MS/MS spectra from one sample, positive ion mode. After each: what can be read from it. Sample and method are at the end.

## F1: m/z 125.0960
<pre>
81.033|164 = C5H5O+ (C3H8 lost)
97.064|125 = C6H9O+ (C2H4 lost)
97.102|140 = C7H13+ (CO lost)
99.080|121 = C6H11O+ (C2H2 lost)
104.028|133
106.005|105
107.085|602 = C8H11+ (H2O lost)
107.126|124
125.096|999 = precursor
</pre>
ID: Composition C8H13O+; not identified further. (p = 0.98). It comes off at 1.0 min.

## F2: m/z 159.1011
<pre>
95.087|160
97.067|74
97.099|97
99.083|67
107.084|70
113.961|97
127.091|85
129.100|93
141.090|999 = C8H13O2+ (H2O lost)
142.098|120
149.990|71
150.047|97
151.039|105
159.098|408
</pre>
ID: C8H15O3+; most likely C8H14O3 as [M+H]+. No structure assigned. (p = 0.92). It comes off at 1.2 min.

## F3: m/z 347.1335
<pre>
125.068|51
153.055|150 = C8H9O3+
154.060|80
157.125|47
161.027|48
169.095|64
170.056|72
175.118|48
181.090|44
185.080|999 = C9H13O4+
186.083|137
245.044|52 = C13H9O5+
313.169|51
345.213|86
</pre>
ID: C15H23O9+; most likely C15H22O9 as [M+H]+. No structure assigned. Likely class: Organooxygen compounds. (p = 0.95). It comes off at 1.8 min.

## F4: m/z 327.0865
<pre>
123.045|54
147.044|31 = C9H7O2+
163.039|60 = C9H7O3+
175.039|509 = C10H7O3+
176.043|65
177.051|41
189.055|60 = C11H9O3+
205.050|60 = C11H9O4+
217.054|29
309.079|50
309.175|27
309.226|34
325.165|96
327.087|999 = precursor
</pre>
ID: Composition C18H15O6+; not identified further. (p = 0.95). It comes off at 2.7 min.

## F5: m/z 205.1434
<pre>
97.065|223 = C6H9O+
123.080|52 = C8H11O+ (C2H10O3 lost)
124.117|15
141.091|999 = C8H13O2+ (C2H8O2 lost)
142.093|52
149.101|15
158.117|22
159.102|22
160.074|15
169.124|27
173.057|16
187.132|329 = C10H19O3+ (H2O lost)
188.136|27
205.144|233 = precursor
</pre>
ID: C10H21O4+; most likely C10H20O4 as [M+H]+. No structure assigned. (p = 0.93). It comes off at 2.8 min.

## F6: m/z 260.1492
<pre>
143.106|186 = C8H15O2+
167.106|104 = C10H15O2+ (C2H7NO3 lost)
179.110|108
181.118|94
183.102|450 = C10H15O3+ (C2H7NO2 lost)
207.100|352 = C12H15O3+ (2 H2O + NH3 lost)
207.139|273
218.164|325
225.114|215
225.150|287
227.160|103
243.122|999 = C12H19O5+ (NH3 lost)
243.162|103
244.124|158
</pre>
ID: Composition C12H22NO5+; not identified further. (p = 0.96). It comes off at 2.9 min.

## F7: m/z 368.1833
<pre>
163.073|21
181.048|23
207.109|26
218.128|378 = C12H16N3O+
219.131|75
236.140|999 = C12H18N3O2+
237.142|69
251.129|23
331.190|23
333.172|21
349.195|21
351.211|43
366.214|23
368.179|128 = precursor
</pre>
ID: C17H26N3O6+; most likely C17H25N3O6 as [M+H]+. No structure assigned. Likely class: Pyrimidine nucleosides. (p = 0.92). It comes off at 3.0 min.
Chance of each structure for C17H25N3O6 [M+H]+: CCCCCC(O)c1cnc2ccn(C3OC(CO)C(O)C3O)c(=O)n12 (in silico) 0.15 | something else 0.85

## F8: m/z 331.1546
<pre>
137.062|417
149.060|997 = C9H9O2+
151.039|725 = C8H7O3+
151.075|984 = C9H11O2+
163.077|293
189.090|527 = C12H13O2+
227.105|320 = C15H15O2+
255.100|330 = C16H15O3+ (C3H8O2 lost)
256.102|331
285.108|320
287.127|999 = C17H19O4+ (C2H4O lost)
313.145|863 = C19H21O4+ (H2O lost)
329.218|745
331.153|630 = precursor
</pre>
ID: Composition C19H23O5+; not identified further. (p = 1.00). It comes off at 3.0 min.

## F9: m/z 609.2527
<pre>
133.051|123
223.072|98
237.090|148 = C16H13O2+
251.108|149 = C17H15O2+
279.139|688 = C19H19O2+
280.144|173
297.148|999 = C19H21O3+
298.152|185
315.161|315 = C19H23O4+
321.148|214 = C21H21O3+
325.202|95 = C18H29O5+
345.150|160
363.161|99
411.181|115 = C24H27O6+
</pre>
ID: C30H41O13+; most likely C30H40O13 as [M+H]+. No structure assigned. (p = 0.98). It comes off at 3.3 min.

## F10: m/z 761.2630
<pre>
167.070|51 = C9H11O3+
181.050|999 = C9H9O4+
182.053|109
199.061|84 = C9H11O5+
205.083|56
249.109|43
265.107|41 = C14H17O5+
283.168|108 = C19H23O2+
325.093|55 = C15H17O8+
330.108|57
343.105|228
383.146|51
401.158|158 = C22H25O7+
402.166|52
</pre>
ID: Composition C37H45O17+; not identified further. Likely class: Lignan glycosides. (p = 0.99). It comes off at 3.8 min.

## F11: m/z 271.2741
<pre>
99.044|11
183.172|27
235.105|11
240.232|999 = C15H30NO+ (CH5N lost)
241.236|100
253.183|16
254.247|142 = C16H32NO+ (NH3 lost)
255.253|64
271.274|996 = precursor
</pre>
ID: C16H35N2O+; most likely C16H34N2O as [M+H]+. No structure assigned. (p = 0.99). It comes off at 4.8 min.
Chance of each structure for C16H34N2O [M+H]+: N-[3-(methylamino)propyl]dodecanamide, CCCCCCCCCCCC(=O)NCCCNC 0.12 | N-(3-aminopropyl)-N-methyldodecanamide, CCCCCCCCCCCC(=O)N(C)CCCN 0.08 | something else 0.80

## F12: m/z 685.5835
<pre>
183.173|12
240.232|999 = C15H30NO+
241.236|116
242.241|16
343.296|330 = C19H39N2O3+
344.299|53
365.274|12
683.333|16
683.374|11
685.581|221 = precursor
</pre>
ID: Composition C38H77N4O6+; not identified further. (p = 0.97). It comes off at 4.8 min.
Chance of each structure for C19H38N2O3 [2M+H]+: Lauramidopropyl betaine, CCCCCCCCCCCC(=O)NCCC[N+](C)(C)CC(=O)[O-] 0.30 | something else 0.70

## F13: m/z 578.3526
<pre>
189.111|300 = C9H17O4+
213.113|289 = C11H17O4+
227.128|874 = C12H19O4+
245.142|389 = C15H19NO2+•
355.208|444
369.225|273 = C20H33O6+
373.221|886 = C19H33O7+
401.216|616 = C20H33O8+
415.231|400 = C21H35O8+
525.303|351 = C28H45O9+ (2 H2O + NH3 lost)
543.317|999 = C28H47O10+ (H2O + NH3 lost)
544.318|323
561.327|475 = C28H49O11+ (NH3 lost)
562.330|271 = C28H50O11+•
</pre>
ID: Composition C28H52NO11+; not identified further. (p = 0.93). It comes off at 5.2 min.

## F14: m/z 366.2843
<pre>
85.028|261 = C4H5O2+
86.032|65
97.027|161 = C5H5O2+
99.043|51 = C5H7O2+
127.040|491 = C6H7O3+
145.050|999 = C6H9O4+
146.056|78
157.121|49 = C9H17O2+
163.061|602 = C6H11O5+
164.064|52
180.086|191 = C6H14NO5+
268.261|120
349.251|102
366.285|96 = precursor
</pre>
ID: C18H40NO6+; most likely C18H36O6 as [M+NH4]+. No structure assigned. Likely class: Fatty Acyls. (p = 0.96). It comes off at 5.4 min.
Chance of each structure for C18H36O6 [M+NH4]+: Lauryl glucoside, CCCCCCCCCCCCOC1OC(CO)C(O)C(O)C1O 0.38 | 2-dodecan-4-yloxy-6-(hydroxymethyl)oxane-3,4,5-triol, CCCCCCCCC(CCC)OC1OC(CO)C(O)C(O)C1O 0.04 | something else 0.58

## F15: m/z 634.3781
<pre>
149.059|141 = C9H9O2+
227.129|435 = C12H19O4+
319.225|147 = C20H31O3+
337.105|999 = C20H17O5+
338.108|339
397.223|265 = C21H33O7+
411.242|248
415.232|147 = C21H35O8+
429.250|363 = C22H37O8+
430.254|155
581.337|103
599.346|399 = C31H51O11+ (H2O + NH3 lost)
617.347|137
634.369|208
</pre>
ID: Composition C31H56NO12+; not identified further. (p = 0.91). It comes off at 5.7 min.

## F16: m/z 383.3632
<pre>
322.309|999 = C21H40NO+ (C2H7NO lost)
323.313|199
324.316|16
383.363|508 = precursor
</pre>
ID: C23H47N2O2+; most likely C23H46N2O2 as [M+H]+. No structure assigned. (p = 0.97). It comes off at 6.2 min.
Chance of each structure for C23H46N2O2 [M+H]+: CCCCCCCCC=CCCCCCCCC(=O)NCCC[N+](C)(C)[O-] 0.34 | something else 0.66

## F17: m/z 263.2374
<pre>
95.086|112 = C7H11+
109.102|46 = C8H13+
121.100|28
133.099|32
135.115|51
147.118|45
149.134|42 = C11H17+
165.163|39 = C12H21+ (C6H10O lost)
175.147|44 = C13H19+ (C5H12O lost)
179.179|69 = C13H23+ (C5H8O lost)
189.165|47 = C14H21+ (C4H10O lost)
245.226|293 = C18H29+ (H2O lost)
246.229|42
263.237|999 = precursor
</pre>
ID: Composition C18H31O+; not identified further. Likely class: Fatty Acyls. (p = 1.00). It comes off at 6.3 min.

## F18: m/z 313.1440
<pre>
91.055|619 = C7H7+
102.089|99
105.034|238 = C7H5O+
109.066|96 = C7H9O+
119.128|97
149.023|155 = C8H5O3+
149.059|999 = C9H9O2+
167.031|169
193.159|101
259.206|112
277.218|281
278.223|170
295.224|451
297.241|100
</pre>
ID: C19H21O4+; most likely C19H20O4 as [M+H]+. No structure assigned. (p = 0.90). It comes off at 6.5 min.

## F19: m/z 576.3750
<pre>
125.096|263 = C8H13O+
171.102|230 = C9H15O3+
189.112|317 = C9H17O4+
227.127|999 = C12H19O4+
228.131|188
371.244|927 = C20H35O6+
372.244|191
397.220|717
415.233|729 = C21H35O8+
416.237|214
541.334|721 = C29H49O9+ (H2O + NH3 lost)
542.334|216 = C28H48NO9+ (CH6O lost)
573.405|178
576.376|222 = precursor
</pre>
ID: Composition C29H54NO10+; not identified further. Likely class: Glycerolipids. (p = 0.94). It comes off at 6.6 min.

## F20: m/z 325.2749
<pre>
83.084|84
95.085|260 = C7H11+
97.102|67 = C7H13+
109.100|137 = C8H13+
111.076|67
117.090|101 = C6H13O2+
121.100|116 = C9H13+
123.117|101 = C9H15+
149.133|142 = C11H17+
289.250|137 = C20H33O+ (2 H2O lost)
307.263|999 = C20H35O2+ (H2O lost)
308.269|148
309.227|153
325.270|316 = precursor
</pre>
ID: Composition C20H37O3+; not identified further. (p = 0.91). It comes off at 7.2 min.

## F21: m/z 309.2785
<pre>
83.086|166 = C6H11+
95.086|230 = C7H11+
121.102|195 = C9H13+
125.098|159
133.100|218 = C10H13+
139.109|130
149.131|194 = C11H17+
175.149|143
179.180|153 = C13H23+
221.224|153
245.227|976 = C18H29+ (C2H8O2 lost)
263.238|999 = C18H31O+ (C2H6O lost)
264.241|343
309.279|820 = precursor
</pre>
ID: C20H37O2+; most likely C20H36O2 as [M+H]+. No structure assigned. Likely class: Fatty Acyls. (p = 0.95). It comes off at 7.6 min.

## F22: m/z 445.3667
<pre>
97.061|148
143.071|107 = C7H11O3+
161.130|95
259.167|95 = C17H23O2+
313.307|137
381.354|217 = C28H45+ (CH2O2 + H2O lost)
391.330|159
409.350|230
410.352|212 = C29H46O+•
427.354|999 = C29H47O2+ (H2O lost)
428.364|119 = C29H48O2+•
429.376|143
443.296|145
443.332|307
</pre>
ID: Composition C29H49O3+; not identified further. (p = 0.98). It comes off at 8.7 min.

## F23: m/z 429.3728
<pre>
95.088|13
135.118|14 = C10H15+
173.133|13 = C13H17+
175.112|16 = C12H15O+
187.145|11
226.952|11
229.160|15 = C16H21O+
253.195|11
387.239|10
393.351|26 = C29H45+ (2 H2O lost)
411.362|60 = C29H47O+ (H2O lost)
412.367|29
427.380|11
429.372|999 = precursor
</pre>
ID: Composition C29H49O2+; not identified further. (p = 0.99). It comes off at 9.0 min.

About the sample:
Study organism: Homo sapiens
MS platform: maXis
Study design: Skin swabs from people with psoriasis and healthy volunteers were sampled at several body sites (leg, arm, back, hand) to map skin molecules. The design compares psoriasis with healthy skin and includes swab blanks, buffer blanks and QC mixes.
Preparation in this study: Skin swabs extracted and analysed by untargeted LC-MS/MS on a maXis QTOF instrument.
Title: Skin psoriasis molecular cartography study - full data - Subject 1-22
Tags: Skin, Psoriasis
